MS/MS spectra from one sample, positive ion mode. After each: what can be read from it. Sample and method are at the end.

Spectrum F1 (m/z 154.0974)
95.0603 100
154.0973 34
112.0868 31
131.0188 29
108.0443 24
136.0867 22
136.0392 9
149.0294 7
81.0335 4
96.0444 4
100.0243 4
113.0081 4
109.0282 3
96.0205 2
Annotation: Neutral losses: H2O (water) to 136.0867, C2H2O (ketene) to 112.0868. [M+H]+ of N-Acetylhistamine (C7H11N3O); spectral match. CC(=O)NCCc1c[nH]cn1. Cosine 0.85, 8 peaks. RT 19 s.

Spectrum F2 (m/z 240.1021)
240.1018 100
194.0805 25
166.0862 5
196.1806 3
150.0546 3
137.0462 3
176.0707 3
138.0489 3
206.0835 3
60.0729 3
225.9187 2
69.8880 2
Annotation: Not annotated. RT 36 s.

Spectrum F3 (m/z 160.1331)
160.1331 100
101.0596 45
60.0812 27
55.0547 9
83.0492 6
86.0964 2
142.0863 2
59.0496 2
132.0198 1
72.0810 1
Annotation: Assigned ions: 101.0596 C5H9O2+, 86.0964 C5H12N+, 83.0492 C5H7O+, 60.0812 C3H10N+, 55.0547 C4H7+. Composition C8H18NO2+; not identified further. (p = 1.00). RT 20 s.

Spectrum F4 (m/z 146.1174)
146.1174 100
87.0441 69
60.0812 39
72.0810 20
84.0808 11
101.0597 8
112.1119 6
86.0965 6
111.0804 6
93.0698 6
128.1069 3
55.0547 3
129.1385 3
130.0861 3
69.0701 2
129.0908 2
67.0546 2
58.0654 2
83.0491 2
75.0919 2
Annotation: Assigned ions: 87.0441 C4H7O2+, 60.0812 C3H10N+. Composition C7H16NO2+; not identified further. (p = 1.00). RT 18 s.

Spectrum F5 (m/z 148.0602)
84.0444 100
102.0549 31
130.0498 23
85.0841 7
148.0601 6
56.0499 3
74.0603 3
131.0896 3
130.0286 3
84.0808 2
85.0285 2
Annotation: Losses: CH2O2 (formic acid (or H2O + CO)) to 102.0549. [M+H]+, C5H9NO4, O=C(O)CCC(N)C(=O)O, glutamic acid [level 2]. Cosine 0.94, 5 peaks. RT 20 s.

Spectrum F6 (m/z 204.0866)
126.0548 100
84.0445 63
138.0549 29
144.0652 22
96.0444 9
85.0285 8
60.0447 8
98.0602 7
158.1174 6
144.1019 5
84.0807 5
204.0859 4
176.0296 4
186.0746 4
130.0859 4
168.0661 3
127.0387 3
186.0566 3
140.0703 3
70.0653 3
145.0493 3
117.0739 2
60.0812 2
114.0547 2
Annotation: Peaks explained: 144.0652 C6H10NO3+, 138.0549 C7H8NO2+, 126.0548 C6H8NO2+, 96.0444 C5H6NO+, 84.0445 C4H6NO+, 60.0447 C2H6NO+. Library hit: N-acetylglucosamine; C8H15NO6; [M+H-H2O]+; CC(O)=NC1C(O)OC(CO)C(O)C1O. Could also be N-Acetyl-D-Mannosamine (CC(=O)NC(C=O)C(O)C(O)C(O)CO). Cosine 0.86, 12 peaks. RT 25 s.

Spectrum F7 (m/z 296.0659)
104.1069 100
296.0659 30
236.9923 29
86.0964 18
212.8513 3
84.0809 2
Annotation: Peaks explained: 236.9923 C5H11KO6P+, 104.1069 C5H14NO+, 86.0964 C5H12N+. C8H20NO6P, seen as [M+K]+; assigned to Glycero-3-phosphocholine, C[N+](C)(C)CCOP(=O)([O-])OCC(O)CO. (p = 0.95). RT 19 s.
Ranked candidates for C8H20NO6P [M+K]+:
Glycero-3-phosphocholine, C[N+](C)(C)CCOP(=O)([O-])OCC(O)CO (95%)
not listed (5%)

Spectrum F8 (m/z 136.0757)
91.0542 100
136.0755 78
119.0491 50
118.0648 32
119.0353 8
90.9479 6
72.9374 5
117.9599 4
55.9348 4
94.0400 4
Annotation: Peaks explained: 119.0491 C8H7O+, 118.0648 C8H8N+, 91.0542 C7H7+. Composition C8H10NO+; not identified further. (p = 1.00). RT 37 s.

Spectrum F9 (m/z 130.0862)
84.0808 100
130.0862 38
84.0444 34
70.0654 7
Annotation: Main product ions: 84.0808 C5H10N+, 84.0444 C4H6NO+, 70.0654 C4H8N+. Composition C6H12NO2+; not identified further. Likely class: Carboxylic acids and derivatives. (p = 1.00). RT 16 s.

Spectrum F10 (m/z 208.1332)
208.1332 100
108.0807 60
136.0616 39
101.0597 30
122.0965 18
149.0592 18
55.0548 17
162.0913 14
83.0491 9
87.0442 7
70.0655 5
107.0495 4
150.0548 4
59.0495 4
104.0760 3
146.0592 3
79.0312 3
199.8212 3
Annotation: Main product ions: 162.0913 C10H12NO+, 149.0592 C9H9O2+, 122.0965 C8H12N+, 108.0807 C7H10N+, 101.0597 C5H9O2+, 55.0548 C4H7+. Composition C12H18NO2+; not identified further. (p = 0.99). RT 30 s.

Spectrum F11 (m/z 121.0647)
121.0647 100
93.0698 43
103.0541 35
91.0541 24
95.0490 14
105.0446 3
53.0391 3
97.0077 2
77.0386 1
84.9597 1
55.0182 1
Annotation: Fragment formulas: 103.0541 C8H7+, 95.0490 C6H7O+, 93.0698 C7H9+, 91.0541 C7H7+. Composition C8H9O+; not identified further. (p = 1.00). RT 25 s.

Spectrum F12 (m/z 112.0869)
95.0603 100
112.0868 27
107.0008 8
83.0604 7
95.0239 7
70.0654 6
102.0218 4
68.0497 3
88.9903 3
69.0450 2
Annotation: Fragments: 95.0603 C5H7N2+, 83.0604 C4H7N2+. Composition C5H10N3+; not identified further. Possibly formed in the source. (p = 1.00). RT 17 s.

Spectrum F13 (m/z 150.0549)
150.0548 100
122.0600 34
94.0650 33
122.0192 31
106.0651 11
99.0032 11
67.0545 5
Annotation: Main product ions: 122.0600 C7H8NO+, 106.0651 C7H8N+, 94.0650 C6H8N+, 67.0545 C5H7+. Composition C8H8NO2+; not identified further. (p = 1.00). RT 43 s.
Ranked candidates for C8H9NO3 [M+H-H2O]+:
Pyridoxal, Cc1ncc(CO)c(C=O)c1O (30%)
not listed (70%)

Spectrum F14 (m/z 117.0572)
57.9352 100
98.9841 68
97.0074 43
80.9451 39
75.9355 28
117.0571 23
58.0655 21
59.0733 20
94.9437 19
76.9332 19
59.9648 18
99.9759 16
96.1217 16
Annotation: No annotation. RT 52 s.

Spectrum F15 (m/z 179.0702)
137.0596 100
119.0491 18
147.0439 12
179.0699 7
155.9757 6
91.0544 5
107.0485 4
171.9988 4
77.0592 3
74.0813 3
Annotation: Fragments: 137.0596 C8H9O2+, 119.0491 C8H7O+. Composition C10H11O3+; not identified further. (p = 1.00). RT 38 s.

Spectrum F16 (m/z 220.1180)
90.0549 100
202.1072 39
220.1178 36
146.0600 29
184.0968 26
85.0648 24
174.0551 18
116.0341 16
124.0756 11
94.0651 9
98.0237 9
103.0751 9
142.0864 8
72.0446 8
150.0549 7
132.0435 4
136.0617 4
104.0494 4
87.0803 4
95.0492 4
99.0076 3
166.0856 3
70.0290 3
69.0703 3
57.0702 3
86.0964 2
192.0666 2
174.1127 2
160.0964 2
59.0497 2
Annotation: Neutral losses: H2O (water) to 202.1072, H4O2 (two waters) to 184.0968. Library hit: pantothenic acid; C9H17NO5; [M+H]+; CC(C)(CO)C(O)C(=O)NCCC(=O)O. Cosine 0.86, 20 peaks. RT 32 s.

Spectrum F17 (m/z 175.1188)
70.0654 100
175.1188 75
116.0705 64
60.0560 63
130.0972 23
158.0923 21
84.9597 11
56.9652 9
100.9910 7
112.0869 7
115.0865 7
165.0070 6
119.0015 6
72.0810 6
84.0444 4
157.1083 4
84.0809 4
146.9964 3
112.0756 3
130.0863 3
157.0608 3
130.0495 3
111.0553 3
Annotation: Fragments: 130.0972 C5H12N3O+, 116.0705 C5H10NO2+, 70.0654 C4H8N+. C6H14N4O2, seen as [M+H]+. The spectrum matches Arginine, NC(N)=NCCCC(N)C(=O)O (MSI level 2). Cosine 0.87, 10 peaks. RT 21 s.

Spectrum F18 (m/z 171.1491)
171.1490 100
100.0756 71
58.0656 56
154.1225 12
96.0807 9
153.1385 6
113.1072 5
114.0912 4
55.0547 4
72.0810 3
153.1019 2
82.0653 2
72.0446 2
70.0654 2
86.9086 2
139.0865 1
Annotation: Main product ions: 154.1225 C9H16NO+, 100.0756 C5H10NO+, 96.0807 C6H10N+, 58.0656 C3H8N+. Composition C9H19N2O+; not identified further. (p = 0.99). RT 17 s.

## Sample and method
Source given for the study: environmental samples
Instrument: Q Exactive
Method: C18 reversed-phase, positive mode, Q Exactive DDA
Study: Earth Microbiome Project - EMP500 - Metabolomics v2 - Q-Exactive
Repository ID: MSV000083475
